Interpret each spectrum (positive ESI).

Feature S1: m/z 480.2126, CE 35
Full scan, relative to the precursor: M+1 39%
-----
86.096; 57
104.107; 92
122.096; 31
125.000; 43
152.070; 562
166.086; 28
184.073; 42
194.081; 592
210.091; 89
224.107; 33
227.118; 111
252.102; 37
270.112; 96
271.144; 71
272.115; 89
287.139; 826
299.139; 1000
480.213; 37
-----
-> Ion C26H30N3O6+, likely [M+H]+ of C26H29N3O6; structure open. Confidence 0.92. Retention time: 8.9 min.
Peak formulas, by exact mass: 86.096 = C5H12N+ | 104.107 = C5H14NO+ | 152.070 = C8H10NO2+ | 194.081 = C10H12NO3+ | 210.091 = C14H12NO+ | 227.118 = C14H15N2O+ | 270.112 = C16H16NO3+ | 271.144 = C16H19N2O2+ | 287.139 = C16H19N2O3+ | 299.139 = C17H19N2O3+ | 480.213 = C26H30N3O6+ precursor
Possible structures for C26H29N3O6 [M+H]+ (probability): C=CC1=C(C)C(=O)NC1=Cc1[nH]c(Cc2[nH]c(C=O)c(C)c2CCC(=O)O)c(CCC(=O)O)c1C: 0.15 | C=CC1=C(C)C(=Cc2[nH]c(Cc3[nH]c(C=O)c(C)c3CCC(=O)O)c(CCC(=O)O)c2C)NC1=O: 0.15 | something else: 0.70

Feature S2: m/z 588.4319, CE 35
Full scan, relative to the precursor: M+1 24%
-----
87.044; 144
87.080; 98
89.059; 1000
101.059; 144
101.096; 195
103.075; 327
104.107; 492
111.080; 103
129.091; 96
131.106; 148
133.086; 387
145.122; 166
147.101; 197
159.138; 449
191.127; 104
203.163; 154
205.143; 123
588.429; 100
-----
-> The ion is C28H62NO11+. Confidence 0.96. Retention time: 9.0 min.
Peak formulas, by exact mass: 87.044 = C4H7O2+ | 87.080 = C5H11O+ | 89.059 = C4H9O2+ | 101.059 = C5H9O2+ | 101.096 = C6H13O+ | 103.075 = C5H11O2+ | 111.080 = C7H11O+ | 129.091 = C7H13O2+ | 131.106 = C7H15O2+ | 133.086 = C6H13O3+ | 145.122 = C8H17O2+ | 147.101 = C7H15O3+ | 159.138 = C9H19O2+ | 191.127 = C9H19O4+ | 203.163 = C11H23O3+ | 205.143 = C10H21O4+ | 588.429 = C28H62NO11+ precursor

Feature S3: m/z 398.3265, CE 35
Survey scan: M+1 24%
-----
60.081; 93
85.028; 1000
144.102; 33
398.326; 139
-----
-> The ion is C23H44NO4+. Confidence 1.00. Retention time: 9.1 min.
Peak formulas, by exact mass: 60.081 = C3H10N+ | 85.028 = C4H5O2+ | 398.326 = C23H44NO4+ precursor

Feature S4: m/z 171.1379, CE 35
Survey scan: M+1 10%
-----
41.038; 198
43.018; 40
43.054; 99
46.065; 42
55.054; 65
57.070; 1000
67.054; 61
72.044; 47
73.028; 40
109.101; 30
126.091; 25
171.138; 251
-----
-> The ion is C10H19O2+. Confidence 0.99. Retention time: 9.1 min.
Peak formulas, by exact mass: 41.038 = C3H5+ | 43.054 = C3H7+ | 55.054 = C4H7+ | 57.070 = C4H9+ | 67.054 = C5H7+ | 73.028 = C3H5O2+ loss of C7H14 | 171.138 = C10H19O2+ precursor

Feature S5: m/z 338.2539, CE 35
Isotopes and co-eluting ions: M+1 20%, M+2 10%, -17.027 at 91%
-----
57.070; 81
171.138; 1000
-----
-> The ion is C16H36NO6+. Confidence 1.00. Retention time: 9.1 min.
Peak formulas, by exact mass: 57.070 = C4H9+ | 171.138 = C10H19O2+

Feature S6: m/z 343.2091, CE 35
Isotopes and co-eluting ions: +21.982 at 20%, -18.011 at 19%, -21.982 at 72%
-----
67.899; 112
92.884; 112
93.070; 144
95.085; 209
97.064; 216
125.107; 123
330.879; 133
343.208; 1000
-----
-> The ion is C16H32NaO6+. This ion alone may not settle the call. Confidence 0.96. Retention time: 9.1 min.
Peak formulas, by exact mass: 93.070 = C7H9+ | 95.085 = C7H11+ | 97.064 = C6H9O+ | 343.208 = C16H32NaO6+ precursor

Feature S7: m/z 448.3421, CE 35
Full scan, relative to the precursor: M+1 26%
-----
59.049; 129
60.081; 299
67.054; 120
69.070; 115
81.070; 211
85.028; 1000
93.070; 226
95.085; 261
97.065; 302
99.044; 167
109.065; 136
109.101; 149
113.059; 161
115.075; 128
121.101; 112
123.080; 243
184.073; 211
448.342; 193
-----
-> The ion is C27H46NO4+. Confidence 0.99. Retention time: 9.2 min.
Peak formulas, by exact mass: 59.049 = C3H7O+ | 60.081 = C3H10N+ | 67.054 = C5H7+ | 69.070 = C5H9+ | 81.070 = C6H9+ | 85.028 = C4H5O2+ | 93.070 = C7H9+ | 95.085 = C7H11+ | 97.065 = C6H9O+ | 99.044 = C5H7O2+ | 109.065 = C7H9O+ | 109.101 = C8H13+ | 113.059 = C6H9O2+ | 115.075 = C6H11O2+ | 121.101 = C9H13+ | 123.080 = C8H11O+ | 184.073 = C9H12O4+• | 448.342 = C27H46NO4+ precursor

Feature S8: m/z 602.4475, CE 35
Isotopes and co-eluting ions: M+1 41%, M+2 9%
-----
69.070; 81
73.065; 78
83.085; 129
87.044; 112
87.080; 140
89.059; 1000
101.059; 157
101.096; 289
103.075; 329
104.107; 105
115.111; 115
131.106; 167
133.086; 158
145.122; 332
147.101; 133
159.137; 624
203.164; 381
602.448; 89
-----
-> Ion C29H64NO11+, likely [M+NH4]+ of C29H60O11; structure open. Likely class: Organooxygen compounds. Confidence 0.91. Retention time: 9.2 min.
Peak formulas, by exact mass: 69.070 = C5H9+ | 73.065 = C4H9O+ | 83.085 = C6H11+ | 87.044 = C4H7O2+ | 87.080 = C5H11O+ | 89.059 = C4H9O2+ | 101.059 = C5H9O2+ | 101.096 = C6H13O+ | 103.075 = C5H11O2+ | 115.111 = C7H15O+ | 131.106 = C7H15O2+ | 133.086 = C6H13O3+ | 145.122 = C8H17O2+ | 147.101 = C7H15O3+ | 159.137 = C9H19O2+ | 203.164 = C11H23O3+ | 602.448 = C29H64NO11+ precursor

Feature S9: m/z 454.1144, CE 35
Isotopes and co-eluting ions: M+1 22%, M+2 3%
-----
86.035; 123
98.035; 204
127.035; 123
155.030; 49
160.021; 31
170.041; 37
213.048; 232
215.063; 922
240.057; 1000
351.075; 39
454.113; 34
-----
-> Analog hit: Isavuconazole | CC(c1nc(-c2ccc(C#N)cc2)cs1)C(O)(Cn1cncn1)c1cc(F)ccc1F | [M+H]+ | delta +15.9949 | +O. That gives C22H17F2N5O2S ([M+H]+). Treat the relationship as a lead only. Retention time: 9.2 min.
Peak formulas, by exact mass: 98.035 = C3H4N3O+ | 127.035 = C7H5F2+ | 155.030 = C8H5F2O+ | 160.021 = C9H6NS+ | 170.041 = C8H6F2NO+ | 351.075 = C20H13F2N2S+ | 454.113 = C22H18F2N5O2S+ precursor

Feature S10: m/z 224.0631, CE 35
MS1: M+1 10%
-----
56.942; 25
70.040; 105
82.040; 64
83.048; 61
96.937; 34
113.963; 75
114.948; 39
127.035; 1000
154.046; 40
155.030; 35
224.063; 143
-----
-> The ion is C10H8F2N3O+. Possibly formed in the source. Confidence 0.98. Retention time: 9.3 min.
Peak formulas, by exact mass: 82.040 = C3H4N3+ | 127.035 = C7H5F2+ loss of C3H3N3O | 154.046 = C8H6F2N+ loss of C2H2N2O | 224.063 = C10H8F2N3O+ precursor

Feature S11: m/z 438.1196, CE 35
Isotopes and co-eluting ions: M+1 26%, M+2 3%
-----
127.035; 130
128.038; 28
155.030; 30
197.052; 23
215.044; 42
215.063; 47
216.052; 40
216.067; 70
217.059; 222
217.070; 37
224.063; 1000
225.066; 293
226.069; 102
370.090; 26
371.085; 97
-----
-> Ravuconazole, CC(c1nc(-c2ccc(C#N)cc2)cs1)C(O)(Cn1cncn1)c1ccc(F)cc1F or a close isomer (C22H17F2N5OS, [M+H]+). Confidence 0.99. Retention time: 9.3 min.
Peak formulas, by exact mass: 127.035 = C7H5F2+ | 215.044 = C9H9F2N2S+ | 215.063 = C12H11N2S+ | 216.067 = C10H7FN5+ | 217.059 = C9H11F2N2S+ | 224.063 = C10H8F2N3O+
Possible structures for C22H17F2N5OS [M+H]+ (probability): Isavuconazole, CC(c1nc(-c2ccc(C#N)cc2)cs1)C(O)(Cn1cncn1)c1cc(F)ccc1F: 0.30 | Ravuconazole, CC(c1nc(-c2ccc(C#N)cc2)cs1)C(O)(Cn1cncn1)c1ccc(F)cc1F: 0.30 | something else: 0.40

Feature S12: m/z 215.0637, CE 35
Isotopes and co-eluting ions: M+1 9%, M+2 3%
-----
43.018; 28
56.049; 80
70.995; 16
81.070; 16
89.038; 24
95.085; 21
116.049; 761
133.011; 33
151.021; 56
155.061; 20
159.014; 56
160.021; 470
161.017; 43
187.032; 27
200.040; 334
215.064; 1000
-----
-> The ion is C12H11N2S+. Possibly formed in the source. Confidence 1.00. Retention time: 9.4 min.
Peak formulas, by exact mass: 56.049 = C3H6N+ | 116.049 = C8H6N+ loss of C4H5NS | 133.011 = C8H5S+ loss of C4H6N2 | 160.021 = C9H6NS+ loss of C3H5N | 161.017 = C8H5N2S+ loss of C4H6 | 200.040 = C11H8N2S+• | 215.064 = C12H11N2S+ precursor

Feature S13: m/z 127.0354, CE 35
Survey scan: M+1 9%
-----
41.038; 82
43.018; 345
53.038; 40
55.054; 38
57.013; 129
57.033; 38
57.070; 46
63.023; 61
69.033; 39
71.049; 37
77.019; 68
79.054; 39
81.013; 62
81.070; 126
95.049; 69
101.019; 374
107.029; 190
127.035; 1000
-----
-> The ion is C7H5F2+. Possibly formed in the source. Confidence 0.96. Retention time: 9.4 min.
Peak formulas, by exact mass: 41.038 = C3H5+ loss of C4F2 | 53.038 = C4H5+ loss of C3F2 | 57.013 = C3H2F+ loss of C4H3F | 63.023 = C5H3+ loss of C2H2F2 | 77.019 = C3H3F2+ loss of C4H2 | 81.013 = C5H2F+ loss of C2H3F | 101.019 = C5H3F2+ loss of C2H2 | 107.029 = C7H4F+ loss of HF | 127.035 = C7H5F2+ precursor

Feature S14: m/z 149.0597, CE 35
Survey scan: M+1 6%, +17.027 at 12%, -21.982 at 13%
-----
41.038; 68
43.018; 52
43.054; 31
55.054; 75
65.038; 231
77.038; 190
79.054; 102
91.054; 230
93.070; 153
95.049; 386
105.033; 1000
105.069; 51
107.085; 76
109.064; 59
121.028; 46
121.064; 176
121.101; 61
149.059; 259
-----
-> The ion is C9H9O2+. Confidence 1.00. Retention time: 9.4 min.
Peak formulas, by exact mass: 41.038 = C3H5+ | 43.018 = C2H3O+ | 65.038 = C5H5+ loss of C4H4O2 | 77.038 = C6H5+ loss of C3H4O2 | 79.054 = C6H7+ loss of C3H2O2 | 91.054 = C7H7+ loss of C2H2O2 | 93.070 = C7H9+ loss of C2O2 | 95.049 = C6H7O+ loss of C3H2O | 105.033 = C7H5O+ loss of C2H4O | 105.069 = C8H9+ loss of CO2 | 121.028 = C7H5O2+ loss of C2H4 | 121.064 = C8H9O+ loss of CO | 149.059 = C9H9O2+ precursor

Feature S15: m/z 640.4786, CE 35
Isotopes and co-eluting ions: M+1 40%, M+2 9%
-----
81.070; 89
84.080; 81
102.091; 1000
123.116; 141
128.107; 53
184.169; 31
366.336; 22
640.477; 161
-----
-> Formula only (level 4): ion C36H66NO8+; adduct uncertain. Retention time: 9.5 min.
Peak formulas, by exact mass: 81.070 = C6H9+ | 84.080 = C5H10N+ | 102.091 = C5H12NO+ | 123.116 = C9H15+ | 128.107 = C7H14NO+ | 640.477 = C36H66NO8+ precursor

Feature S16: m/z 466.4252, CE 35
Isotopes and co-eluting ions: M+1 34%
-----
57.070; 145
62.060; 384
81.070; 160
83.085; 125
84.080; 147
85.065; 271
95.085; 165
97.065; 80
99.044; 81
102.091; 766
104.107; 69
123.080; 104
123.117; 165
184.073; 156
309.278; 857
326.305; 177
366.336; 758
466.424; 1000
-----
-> The ion is C29H56NO3+. Confidence 0.92. Retention time: 9.5 min.
Peak formulas, by exact mass: 57.070 = C4H9+ | 62.060 = C2H8NO+ | 81.070 = C6H9+ | 83.085 = C6H11+ | 84.080 = C5H10N+ | 85.065 = C5H9O+ | 95.085 = C7H11+ | 97.065 = C6H9O+ | 99.044 = C5H7O2+ | 102.091 = C5H12NO+ | 104.107 = C5H14NO+ | 123.080 = C8H11O+ | 123.117 = C9H15+ | 309.278 = C20H37O2+ | 366.336 = C23H44NO2+ | 466.424 = C29H56NO3+ precursor

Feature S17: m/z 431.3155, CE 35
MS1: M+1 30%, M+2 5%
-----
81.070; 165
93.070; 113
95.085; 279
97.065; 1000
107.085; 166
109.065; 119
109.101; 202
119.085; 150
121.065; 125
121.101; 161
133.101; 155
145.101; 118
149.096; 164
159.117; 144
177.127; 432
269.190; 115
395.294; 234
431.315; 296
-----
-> [M+H]+ of C27H42O4: CC(CCCC(C)C1CCC2C3C(O)CC4=CC(=O)CCC4(C)C3CCC12C)C(=O)O. Likely class: Steroids and steroid derivatives. Confidence 0.95. Retention time: 9.8 min.
Peak formulas, by exact mass: 81.070 = C6H9+ | 93.070 = C7H9+ | 95.085 = C7H11+ | 97.065 = C6H9O+ | 107.085 = C8H11+ | 109.065 = C7H9O+ | 109.101 = C8H13+ | 119.085 = C9H11+ | 121.065 = C8H9O+ | 121.101 = C9H13+ | 133.101 = C10H13+ | 145.101 = C11H13+ | 149.096 = C10H13O+ | 159.117 = C12H15+ | 177.127 = C12H17O+ | 269.190 = C19H25O+ | 395.294 = C27H39O2+ loss of 2 H2O | 431.315 = C27H43O4+ precursor
Possible structures for C27H42O4 [M+H]+ (probability): CC(CCCC(C)C1CCC2C3C(O)CC4=CC(=O)CCC4(C)C3CCC12C)C(=O)O: 0.95 | something else: 0.05

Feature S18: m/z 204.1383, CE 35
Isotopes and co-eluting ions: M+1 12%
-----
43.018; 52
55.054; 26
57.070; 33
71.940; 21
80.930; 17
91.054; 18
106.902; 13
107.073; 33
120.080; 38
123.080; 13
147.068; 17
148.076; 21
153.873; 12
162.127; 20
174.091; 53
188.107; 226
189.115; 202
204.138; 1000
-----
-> Ion C13H18NO+, likely [M+H]+ of C13H17NO; structure open. Confidence 0.81. Retention time: 9.9 min.
Peak formulas, by exact mass: 43.018 = C2H3O+ | 55.054 = C4H7+ | 57.070 = C4H9+ | 91.054 = C7H7+ | 107.073 = C7H9N+• | 120.080 = C8H10N+ loss of C5H8O | 123.080 = C8H11O+ loss of C5H7N | 148.076 = C9H10NO+ loss of C4H8 | 162.127 = C11H16N+ loss of C2H2O | 174.091 = C11H12NO+ loss of C2H6 | 188.107 = C12H14NO+ loss of CH4 | 189.115 = C12H15NO+• | 204.138 = C13H18NO+ precursor

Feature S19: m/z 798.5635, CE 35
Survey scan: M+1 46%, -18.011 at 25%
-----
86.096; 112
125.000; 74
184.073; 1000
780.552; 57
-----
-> Lipid PC 36:4;O (C44H80NO9P, [M+H]+); chains and positions are not fixed. Confidence 0.98. Retention time: 10.1 min.
Peak formulas, by exact mass: 86.096 = C5H12N+ | 125.000 = C2H6O4P+ | 184.073 = C5H15NO4P+ | 780.552 = C44H79NO8P+ loss of H2O

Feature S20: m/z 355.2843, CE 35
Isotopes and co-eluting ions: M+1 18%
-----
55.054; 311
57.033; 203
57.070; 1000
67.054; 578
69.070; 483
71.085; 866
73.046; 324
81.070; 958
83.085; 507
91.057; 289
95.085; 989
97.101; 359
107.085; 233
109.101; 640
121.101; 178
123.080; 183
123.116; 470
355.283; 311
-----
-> The ion is C21H39O4+. Confidence 1.00. Retention time: 10.2 min.
Peak formulas, by exact mass: 55.054 = C4H7+ | 57.033 = C3H5O+ | 57.070 = C4H9+ | 67.054 = C5H7+ | 69.070 = C5H9+ | 71.085 = C5H11+ | 81.070 = C6H9+ | 83.085 = C6H11+ | 95.085 = C7H11+ | 97.101 = C7H13+ | 107.085 = C8H11+ | 109.101 = C8H13+ | 121.101 = C9H13+ | 123.080 = C8H11O+ | 123.116 = C9H15+ | 355.283 = C21H39O4+ precursor

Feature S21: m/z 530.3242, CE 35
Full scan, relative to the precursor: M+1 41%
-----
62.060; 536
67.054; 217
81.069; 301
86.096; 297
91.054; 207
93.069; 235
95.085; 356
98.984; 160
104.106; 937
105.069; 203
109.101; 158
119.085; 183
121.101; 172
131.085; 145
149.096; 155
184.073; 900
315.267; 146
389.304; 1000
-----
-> The ion is C27H49NO7P+. Confidence 0.97. Retention time: 10.3 min.
Peak formulas, by exact mass: 62.060 = C2H8NO+ | 67.054 = C5H7+ | 81.069 = C6H9+ | 86.096 = C5H12N+ | 91.054 = C7H7+ | 93.069 = C7H9+ | 95.085 = C7H11+ | 98.984 = H4O4P+ | 104.106 = C5H14NO+ | 105.069 = C8H9+ | 109.101 = C8H13+ | 119.085 = C9H11+ | 121.101 = C9H13+ | 131.085 = C10H11+ | 149.096 = C10H13O+ | 184.073 = C5H15NO4P+ | 315.267 = C22H35O+ | 389.304 = C25H41O3+

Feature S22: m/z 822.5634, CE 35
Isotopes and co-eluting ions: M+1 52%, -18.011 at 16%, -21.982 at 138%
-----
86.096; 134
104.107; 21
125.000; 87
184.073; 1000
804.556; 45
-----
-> Ion C46H81NO9P+, likely [M+H]+ of C46H80NO9P; structure open. Confidence 0.91. Retention time: 10.5 min.
Peak formulas, by exact mass: 86.096 = C5H12N+ | 125.000 = C2H6O4P+ | 184.073 = C5H15NO4P+

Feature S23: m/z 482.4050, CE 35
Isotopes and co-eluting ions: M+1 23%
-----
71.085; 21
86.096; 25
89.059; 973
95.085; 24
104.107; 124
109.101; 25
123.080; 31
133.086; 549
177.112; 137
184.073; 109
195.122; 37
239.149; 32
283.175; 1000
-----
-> Ion C25H56NO7+, likely [M+NH4]+ of C25H52O7; structure open. Likely class: Organooxygen compounds. Confidence 0.91. Retention time: 10.8 min.
Peak formulas, by exact mass: 283.175 = C12H27O7+
Possible structures for C25H52O7 [M+NH4]+ (probability): CCCCCCCCCCCCCOCCOCCOCCOCCOCCOCCO: 0.28 | CCCCCCCCCCCC(C)OCCOCCOCCOCCOCCOCCO (in silico): 0.06 | something else: 0.66

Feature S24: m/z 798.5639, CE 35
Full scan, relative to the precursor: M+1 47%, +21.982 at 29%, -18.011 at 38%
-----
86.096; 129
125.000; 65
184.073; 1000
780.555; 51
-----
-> Lipid PC 36:4;O (C44H80NO9P, [M+H]+); chains and positions are not fixed. Confidence 0.98. Retention time: 11.0 min.
Peak formulas, by exact mass: 86.096 = C5H12N+ | 125.000 = C2H6O4P+ | 184.073 = C5H15NO4P+

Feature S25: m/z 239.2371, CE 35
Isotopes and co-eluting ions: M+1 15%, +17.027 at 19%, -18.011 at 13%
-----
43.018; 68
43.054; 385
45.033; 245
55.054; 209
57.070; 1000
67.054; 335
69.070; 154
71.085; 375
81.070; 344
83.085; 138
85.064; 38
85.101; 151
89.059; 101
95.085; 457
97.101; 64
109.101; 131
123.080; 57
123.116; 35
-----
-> The ion is C16H31O+. Confidence 1.00. Retention time: 11.1 min.
Peak formulas, by exact mass: 43.018 = C2H3O+ | 43.054 = C3H7+ | 45.033 = C2H5O+ | 55.054 = C4H7+ | 57.070 = C4H9+ | 67.054 = C5H7+ | 69.070 = C5H9+ | 71.085 = C5H11+ | 81.070 = C6H9+ | 83.085 = C6H11+ | 85.101 = C6H13+ | 95.085 = C7H11+ | 97.101 = C7H13+ | 109.101 = C8H13+

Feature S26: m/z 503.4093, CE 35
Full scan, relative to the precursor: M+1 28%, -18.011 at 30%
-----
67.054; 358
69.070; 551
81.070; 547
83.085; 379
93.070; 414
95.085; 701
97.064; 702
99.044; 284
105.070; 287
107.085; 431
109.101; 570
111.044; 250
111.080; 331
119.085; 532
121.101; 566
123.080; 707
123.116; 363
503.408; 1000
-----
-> The ion is C32H55O4+. Confidence 0.98. Retention time: 11.3 min.
Peak formulas, by exact mass: 67.054 = C5H7+ | 69.070 = C5H9+ | 81.070 = C6H9+ | 83.085 = C6H11+ | 93.070 = C7H9+ | 95.085 = C7H11+ | 97.064 = C6H9O+ | 99.044 = C5H7O2+ | 105.070 = C8H9+ | 107.085 = C8H11+ | 109.101 = C8H13+ | 111.044 = C6H7O2+ | 111.080 = C7H11O+ | 119.085 = C9H11+ | 121.101 = C9H13+ | 123.080 = C8H11O+ | 123.116 = C9H15+ | 503.408 = C32H55O4+ precursor

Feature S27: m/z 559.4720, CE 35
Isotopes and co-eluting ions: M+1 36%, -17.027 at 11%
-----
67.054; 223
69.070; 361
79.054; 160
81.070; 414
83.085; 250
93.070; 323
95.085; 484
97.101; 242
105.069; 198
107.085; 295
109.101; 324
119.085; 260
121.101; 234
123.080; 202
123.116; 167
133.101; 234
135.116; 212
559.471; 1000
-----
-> Best ion formula, uncertain: C36H63O4+. Confidence 0.82. Retention time: 11.8 min.
Peak formulas, by exact mass: 67.054 = C5H7+ | 69.070 = C5H9+ | 79.054 = C6H7+ | 81.070 = C6H9+ | 83.085 = C6H11+ | 93.070 = C7H9+ | 95.085 = C7H11+ | 97.101 = C7H13+ | 105.069 = C8H9+ | 107.085 = C8H11+ | 109.101 = C8H13+ | 119.085 = C9H11+ | 121.101 = C9H13+ | 123.080 = C8H11O+ | 123.116 = C9H15+ | 133.101 = C10H13+ | 135.116 = C10H15+ | 559.471 = C36H63O4+ precursor

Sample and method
Species: Homo sapiens
MS platform: Thermo Orbitrap Fusion Lumos Tribrid
Method: reversed-phase positive
Material: bone marrow serum
Treatment: CD19 CAR T cell therapy
Time: day 28 after CAR T infusion
Clinical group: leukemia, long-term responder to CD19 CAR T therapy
Sample: outcome: Long-term responders
Title: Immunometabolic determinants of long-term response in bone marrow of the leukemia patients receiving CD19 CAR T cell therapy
